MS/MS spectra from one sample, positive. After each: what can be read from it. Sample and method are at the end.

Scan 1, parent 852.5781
60.082 32
86.097 181 C5H12N+
125.000 105 C2H6O4P+
184.074 999
185.077 30
852.589 98 C47H83NO10P+ (precursor)
Assignment: Composition C47H83NO10P+; not identified further. Class: Glycerophospholipids. Eluted at 12.5 min.

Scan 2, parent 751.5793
71.074 107
81.071 49 C6H9+
86.097 719 C5H12N+
91.930 243
95.086 58 C7H11+
104.108 61 C5H14NO+
125.000 63
146.982 549
184.074 824
568.507 843
569.512 307
692.499 363 C38H72NNaO6P+ loss of C3H9N
693.501 112
751.575 999 C41H81N2NaO6P+ (precursor)
Assignment: Composition C41H81N2NaO6P+; not identified further. Class: Sphingolipids. Eluted at 12.3 min.

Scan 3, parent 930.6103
67.055 87 C5H7+
71.086 78 C5H11+
79.055 82 C6H7+
81.071 121 C6H9+
85.102 75 C6H13+
86.097 167 C5H12N+
91.055 142 C7H7+
93.070 75 C7H9+
95.086 113 C7H11+
105.070 72 C8H9+
125.001 82 C2H6O4P+
184.074 999
653.552 648
654.554 285
Assignment: Formula only (level 4): ion C49H89NO13P+; adduct uncertain. Eluted at 12.2 min.

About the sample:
Source: Homo sapiens
Mass spectrometer: Q-Exactive
Preparation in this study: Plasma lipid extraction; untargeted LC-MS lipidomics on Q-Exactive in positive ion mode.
Clinical group: normal control
Method: positive mode LC-MS, Q-Exactive
Material: plasma
Dataset: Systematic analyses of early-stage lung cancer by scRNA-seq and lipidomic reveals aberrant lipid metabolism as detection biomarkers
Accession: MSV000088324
